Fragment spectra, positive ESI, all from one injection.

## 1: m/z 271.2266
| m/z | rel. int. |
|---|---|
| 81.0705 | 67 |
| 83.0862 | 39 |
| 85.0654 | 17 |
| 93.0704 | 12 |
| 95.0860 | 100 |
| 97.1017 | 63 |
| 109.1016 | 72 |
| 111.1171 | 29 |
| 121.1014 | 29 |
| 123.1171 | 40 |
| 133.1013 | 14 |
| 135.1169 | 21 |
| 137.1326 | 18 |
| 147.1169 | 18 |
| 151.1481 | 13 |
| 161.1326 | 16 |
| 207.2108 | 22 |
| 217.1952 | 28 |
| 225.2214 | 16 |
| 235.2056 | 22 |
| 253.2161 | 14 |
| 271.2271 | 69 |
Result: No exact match. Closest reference: 12-Hydroxy lauric acid, O=C(O)CCCCCCCCCCCO ([M+H]+ 217.1798), shifted by +54.0470 (+C4H6). (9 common, 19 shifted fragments) Formula C16H30O3, [M+H]+. Treat the relationship as a lead only. tR 10.3 min.

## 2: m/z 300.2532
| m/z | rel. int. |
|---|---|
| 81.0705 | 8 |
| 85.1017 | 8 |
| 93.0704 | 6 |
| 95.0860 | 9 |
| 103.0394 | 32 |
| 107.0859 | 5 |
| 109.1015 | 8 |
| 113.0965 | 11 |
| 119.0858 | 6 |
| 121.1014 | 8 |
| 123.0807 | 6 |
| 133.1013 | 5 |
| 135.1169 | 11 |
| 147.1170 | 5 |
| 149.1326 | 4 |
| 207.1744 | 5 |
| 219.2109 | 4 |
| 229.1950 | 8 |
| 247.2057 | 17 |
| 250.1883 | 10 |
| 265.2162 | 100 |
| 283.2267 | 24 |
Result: C17H34NO3+; most likely C17H30O3 as [M+NH4]+. No structure assigned. tR 10.3 min.

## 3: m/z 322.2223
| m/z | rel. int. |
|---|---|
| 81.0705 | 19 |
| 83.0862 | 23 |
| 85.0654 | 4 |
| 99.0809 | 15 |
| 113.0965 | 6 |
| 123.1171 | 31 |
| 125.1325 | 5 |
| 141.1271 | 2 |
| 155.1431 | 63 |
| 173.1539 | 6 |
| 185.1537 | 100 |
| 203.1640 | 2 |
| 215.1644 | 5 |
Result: C15H32NO6+; most likely C15H28O6 as [M+NH4]+. No structure assigned. tR 10.3 min.
Structure candidates for C15H28O6 [M+NH4]+, most likely first: 0.16 9-(acetyloxymethoxy)nonoxymethyl acetate, CC(=O)OCOCCCCCCCCCOCOC(C)=O; 0.84 something else

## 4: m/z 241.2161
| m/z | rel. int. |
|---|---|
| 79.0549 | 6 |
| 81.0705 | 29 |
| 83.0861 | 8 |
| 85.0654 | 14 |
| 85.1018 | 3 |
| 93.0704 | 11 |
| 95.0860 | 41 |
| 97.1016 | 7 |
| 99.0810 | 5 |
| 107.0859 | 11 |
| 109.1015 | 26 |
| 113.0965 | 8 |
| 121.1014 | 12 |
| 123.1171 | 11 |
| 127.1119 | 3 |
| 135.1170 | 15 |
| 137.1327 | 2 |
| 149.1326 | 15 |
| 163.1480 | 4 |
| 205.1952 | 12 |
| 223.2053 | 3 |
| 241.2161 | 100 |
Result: Main product ions: 95.0860 C7H11+, 81.0705 C6H9+. Ion formula C15H29O2+; adduct and structure open. tR 10.4 min.

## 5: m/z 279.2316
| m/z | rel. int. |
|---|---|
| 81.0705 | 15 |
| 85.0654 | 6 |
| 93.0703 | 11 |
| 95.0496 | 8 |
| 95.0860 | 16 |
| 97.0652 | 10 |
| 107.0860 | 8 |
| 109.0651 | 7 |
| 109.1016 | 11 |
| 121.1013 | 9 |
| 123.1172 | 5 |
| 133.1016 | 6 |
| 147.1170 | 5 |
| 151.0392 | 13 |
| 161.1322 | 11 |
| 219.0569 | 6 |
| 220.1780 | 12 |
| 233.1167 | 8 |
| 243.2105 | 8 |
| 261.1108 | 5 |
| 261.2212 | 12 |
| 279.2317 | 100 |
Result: Ion formula C18H31O2+; adduct and structure open. tR 10.4 min.

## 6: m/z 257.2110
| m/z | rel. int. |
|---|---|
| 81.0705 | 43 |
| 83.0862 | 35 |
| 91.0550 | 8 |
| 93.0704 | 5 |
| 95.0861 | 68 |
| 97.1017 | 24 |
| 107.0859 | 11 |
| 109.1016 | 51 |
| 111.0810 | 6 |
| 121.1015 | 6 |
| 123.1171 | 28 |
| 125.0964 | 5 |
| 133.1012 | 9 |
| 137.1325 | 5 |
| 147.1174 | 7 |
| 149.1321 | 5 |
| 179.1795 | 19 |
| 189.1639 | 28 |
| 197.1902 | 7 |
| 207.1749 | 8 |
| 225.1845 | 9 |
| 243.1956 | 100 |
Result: Assigned ions: 243.1956 C14H27O3+, 123.1171 C9H15+, 109.1016 C8H13+, 95.0861 C7H11+, 83.0862 C6H11+, 81.0705 C6H9+. Ion formula C15H29O3+; adduct and structure open. tR 10.5 min.

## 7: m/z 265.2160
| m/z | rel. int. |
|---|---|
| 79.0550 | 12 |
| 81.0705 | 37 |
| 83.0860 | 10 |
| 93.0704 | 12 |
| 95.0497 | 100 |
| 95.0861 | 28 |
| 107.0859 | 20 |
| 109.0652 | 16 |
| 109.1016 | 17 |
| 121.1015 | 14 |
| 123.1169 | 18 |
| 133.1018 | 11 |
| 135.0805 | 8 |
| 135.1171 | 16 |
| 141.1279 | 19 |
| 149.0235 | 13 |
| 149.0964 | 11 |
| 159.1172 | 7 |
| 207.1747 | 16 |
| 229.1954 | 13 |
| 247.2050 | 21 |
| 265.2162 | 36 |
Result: Peaks explained: 107.0859 C8H11+, 95.0861 C7H11+, 95.0497 C6H7O+, 81.0705 C6H9+. Ion formula C17H29O2+; adduct and structure open. tR 10.5 min.

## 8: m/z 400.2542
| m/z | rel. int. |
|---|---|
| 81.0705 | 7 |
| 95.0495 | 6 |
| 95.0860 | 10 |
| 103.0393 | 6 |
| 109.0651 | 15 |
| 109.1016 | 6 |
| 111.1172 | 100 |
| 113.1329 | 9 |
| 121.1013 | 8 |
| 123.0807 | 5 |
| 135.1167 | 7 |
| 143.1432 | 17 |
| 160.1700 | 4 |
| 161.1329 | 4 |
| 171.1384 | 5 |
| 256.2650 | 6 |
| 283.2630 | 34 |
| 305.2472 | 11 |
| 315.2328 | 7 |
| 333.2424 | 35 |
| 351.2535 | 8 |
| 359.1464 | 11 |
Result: Ion formula C17H38NO9+; adduct and structure open. Another ion of the same compound would help confirm this. tR 10.5 min.

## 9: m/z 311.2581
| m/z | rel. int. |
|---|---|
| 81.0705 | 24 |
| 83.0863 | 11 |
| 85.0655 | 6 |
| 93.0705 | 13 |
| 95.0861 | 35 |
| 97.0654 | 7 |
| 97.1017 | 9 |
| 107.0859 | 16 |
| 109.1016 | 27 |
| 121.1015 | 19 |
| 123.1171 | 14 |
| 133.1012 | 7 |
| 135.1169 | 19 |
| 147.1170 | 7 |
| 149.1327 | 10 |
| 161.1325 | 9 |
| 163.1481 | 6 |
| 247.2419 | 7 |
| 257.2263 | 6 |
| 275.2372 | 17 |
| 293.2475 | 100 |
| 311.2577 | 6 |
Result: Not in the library, but it fragments like FA 20:2 offset by +1.9793 = +O -CH2. (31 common, 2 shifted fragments) Likely C19H34O3, observed as [M+H]+. Treat the relationship as a lead only. tR 10.6 min.

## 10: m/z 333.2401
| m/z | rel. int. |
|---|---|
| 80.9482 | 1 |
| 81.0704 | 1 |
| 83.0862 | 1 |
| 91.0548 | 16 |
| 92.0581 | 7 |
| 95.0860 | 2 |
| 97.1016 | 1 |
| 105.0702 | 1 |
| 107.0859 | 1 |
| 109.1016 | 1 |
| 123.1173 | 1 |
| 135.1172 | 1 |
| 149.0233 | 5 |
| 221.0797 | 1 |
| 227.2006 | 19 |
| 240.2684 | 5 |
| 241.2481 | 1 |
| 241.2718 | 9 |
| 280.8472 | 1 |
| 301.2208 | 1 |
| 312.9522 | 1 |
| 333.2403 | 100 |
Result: Ion formula C19H34NaO3+; adduct and structure open. Another ion of the same compound would help confirm this. tR 10.6 min.

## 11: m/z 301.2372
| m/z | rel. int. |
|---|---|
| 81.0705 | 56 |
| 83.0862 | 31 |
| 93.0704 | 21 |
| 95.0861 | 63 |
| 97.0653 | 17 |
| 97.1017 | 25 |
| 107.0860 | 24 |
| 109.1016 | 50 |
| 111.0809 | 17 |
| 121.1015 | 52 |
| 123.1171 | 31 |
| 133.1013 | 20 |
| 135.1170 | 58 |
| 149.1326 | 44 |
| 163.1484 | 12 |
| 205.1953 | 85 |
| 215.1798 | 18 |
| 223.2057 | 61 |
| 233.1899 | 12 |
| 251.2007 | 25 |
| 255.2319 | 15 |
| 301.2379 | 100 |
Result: C17H33O4+; most likely C17H32O4 as [M+H]+. No structure assigned. tR 10.6 min.

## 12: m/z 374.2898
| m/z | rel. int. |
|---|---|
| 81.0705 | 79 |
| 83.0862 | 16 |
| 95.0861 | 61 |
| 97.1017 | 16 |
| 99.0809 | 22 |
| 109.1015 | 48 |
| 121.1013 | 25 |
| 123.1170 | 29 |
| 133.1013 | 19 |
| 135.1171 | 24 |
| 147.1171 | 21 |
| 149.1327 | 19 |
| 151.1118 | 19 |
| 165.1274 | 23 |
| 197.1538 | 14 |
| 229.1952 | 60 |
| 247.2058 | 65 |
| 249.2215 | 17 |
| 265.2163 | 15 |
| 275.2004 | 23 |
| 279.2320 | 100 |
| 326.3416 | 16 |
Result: C20H40NO5+; most likely C20H36O5 as [M+NH4]+. No structure assigned. tR 10.7 min.

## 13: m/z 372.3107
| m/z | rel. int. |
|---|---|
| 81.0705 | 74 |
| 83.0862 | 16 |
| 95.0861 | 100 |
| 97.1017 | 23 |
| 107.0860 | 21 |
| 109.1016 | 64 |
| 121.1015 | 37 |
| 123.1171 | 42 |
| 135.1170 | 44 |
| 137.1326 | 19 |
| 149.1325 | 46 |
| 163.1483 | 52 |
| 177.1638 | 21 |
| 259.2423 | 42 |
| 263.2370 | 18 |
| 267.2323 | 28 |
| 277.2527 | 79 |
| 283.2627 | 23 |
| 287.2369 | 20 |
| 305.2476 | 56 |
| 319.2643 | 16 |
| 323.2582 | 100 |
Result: Peaks explained: 323.2582 C20H35O3+, 95.0861 C7H11+. C21H42NO4+; most likely C21H38O4 as [M+NH4]+. No structure assigned. tR 10.7 min.

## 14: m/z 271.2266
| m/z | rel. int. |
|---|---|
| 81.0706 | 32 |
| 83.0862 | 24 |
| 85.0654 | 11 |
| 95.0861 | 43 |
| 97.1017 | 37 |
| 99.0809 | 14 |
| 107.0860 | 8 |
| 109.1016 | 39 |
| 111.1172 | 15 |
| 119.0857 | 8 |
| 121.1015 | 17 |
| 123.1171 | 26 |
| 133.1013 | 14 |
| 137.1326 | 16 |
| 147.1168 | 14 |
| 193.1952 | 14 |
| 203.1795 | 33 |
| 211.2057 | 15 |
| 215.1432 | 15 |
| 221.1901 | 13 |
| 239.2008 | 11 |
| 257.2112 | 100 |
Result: Fragments: 257.2112 C15H29O3+, 95.0861 C7H11+. Ion formula C16H31O3+; adduct and structure open. Likely class: Fatty Acyls. tR 10.7 min.

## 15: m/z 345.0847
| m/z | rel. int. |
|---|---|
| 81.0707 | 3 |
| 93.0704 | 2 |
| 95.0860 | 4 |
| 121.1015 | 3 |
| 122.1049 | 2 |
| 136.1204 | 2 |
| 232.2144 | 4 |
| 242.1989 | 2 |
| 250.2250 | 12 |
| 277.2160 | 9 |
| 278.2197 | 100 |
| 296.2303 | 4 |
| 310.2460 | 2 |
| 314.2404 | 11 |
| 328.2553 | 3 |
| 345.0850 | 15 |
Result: Unknown. tR 10.7 min.

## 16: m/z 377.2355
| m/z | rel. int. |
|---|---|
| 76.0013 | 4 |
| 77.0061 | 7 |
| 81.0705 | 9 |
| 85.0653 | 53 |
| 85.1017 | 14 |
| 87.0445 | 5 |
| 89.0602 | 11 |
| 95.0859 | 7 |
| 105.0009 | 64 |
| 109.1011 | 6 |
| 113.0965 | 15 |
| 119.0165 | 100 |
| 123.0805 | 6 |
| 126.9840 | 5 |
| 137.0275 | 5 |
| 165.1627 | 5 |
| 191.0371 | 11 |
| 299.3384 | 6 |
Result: Peaks explained: 119.0165 C4H7O2S+, 105.0009 C3H5O2S+, 85.0653 C5H9O+. C19H37O5S+; most likely C19H36O5S as [M+H]+. No structure assigned. Likely class: Carboxylic acids and derivatives. tR 10.8 min.

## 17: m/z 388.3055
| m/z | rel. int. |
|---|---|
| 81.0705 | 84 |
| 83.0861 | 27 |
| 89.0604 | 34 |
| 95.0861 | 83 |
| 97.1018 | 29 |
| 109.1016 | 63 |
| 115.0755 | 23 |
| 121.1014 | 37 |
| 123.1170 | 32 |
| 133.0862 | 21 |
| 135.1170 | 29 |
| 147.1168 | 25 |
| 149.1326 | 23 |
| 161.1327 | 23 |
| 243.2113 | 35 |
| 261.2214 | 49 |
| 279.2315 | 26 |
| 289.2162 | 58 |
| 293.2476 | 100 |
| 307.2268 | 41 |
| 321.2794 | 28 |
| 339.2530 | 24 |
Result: Fragments: 293.2476 C19H33O2+, 289.2162 C19H29O2+, 261.2214 C18H29O+, 109.1016 C8H13+, 95.0861 C7H11+, 81.0705 C6H9+. C21H42NO5+; most likely C21H38O5 as [M+NH4]+. No structure assigned. tR 10.8 min.

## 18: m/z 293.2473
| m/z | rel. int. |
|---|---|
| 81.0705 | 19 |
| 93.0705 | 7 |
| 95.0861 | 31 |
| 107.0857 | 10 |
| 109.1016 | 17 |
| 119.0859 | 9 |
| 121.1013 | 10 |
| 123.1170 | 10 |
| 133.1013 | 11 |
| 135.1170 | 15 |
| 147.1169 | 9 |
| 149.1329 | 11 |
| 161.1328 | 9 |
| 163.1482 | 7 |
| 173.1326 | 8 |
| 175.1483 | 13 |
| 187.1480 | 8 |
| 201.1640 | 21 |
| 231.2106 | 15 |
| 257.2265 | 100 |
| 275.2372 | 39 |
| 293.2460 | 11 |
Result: Ion formula C19H33O2+; adduct and structure open. Co-elutes with scan 17, which gives this ion as a fragment: possibly formed in the source. tR 10.8 min.

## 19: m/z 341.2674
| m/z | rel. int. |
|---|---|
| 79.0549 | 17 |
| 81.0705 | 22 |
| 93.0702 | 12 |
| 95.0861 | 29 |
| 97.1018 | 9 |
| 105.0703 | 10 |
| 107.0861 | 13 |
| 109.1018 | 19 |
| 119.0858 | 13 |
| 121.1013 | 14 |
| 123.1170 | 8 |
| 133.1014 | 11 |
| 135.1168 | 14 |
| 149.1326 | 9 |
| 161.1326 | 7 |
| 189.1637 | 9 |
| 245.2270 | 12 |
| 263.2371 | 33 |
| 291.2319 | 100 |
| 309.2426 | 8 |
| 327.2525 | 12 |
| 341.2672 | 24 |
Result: Peaks explained: 291.2319 C19H31O2+, 263.2371 C18H31O+. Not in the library, but it fragments like Nephromopsic acid (CCCCCCCCCCCCCC1OC(=O)C(C)C1C(=O)O) offset by +14.0157 = +CH2. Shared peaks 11, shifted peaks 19. So [M+H]+ of C20H36O4. The formula is firmer than the structure. tR 10.9 min.

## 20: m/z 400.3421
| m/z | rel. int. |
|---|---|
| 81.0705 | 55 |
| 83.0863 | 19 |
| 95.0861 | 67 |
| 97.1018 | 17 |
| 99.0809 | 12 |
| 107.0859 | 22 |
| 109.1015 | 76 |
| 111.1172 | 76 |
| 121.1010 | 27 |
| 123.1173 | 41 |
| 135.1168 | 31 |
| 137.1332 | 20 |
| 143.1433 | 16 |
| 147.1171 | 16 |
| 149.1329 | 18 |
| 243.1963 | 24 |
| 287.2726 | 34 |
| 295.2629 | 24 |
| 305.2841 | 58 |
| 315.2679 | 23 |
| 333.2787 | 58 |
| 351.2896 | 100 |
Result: Assigned ions: 351.2896 C22H39O3+, 111.1172 C8H15+, 109.1015 C8H13+. C23H46NO4+; most likely C23H42O4 as [M+NH4]+. No structure assigned. tR 11.0 min.

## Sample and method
Mass spectrometer: Q Exactive
Sample: run type: blank
Project: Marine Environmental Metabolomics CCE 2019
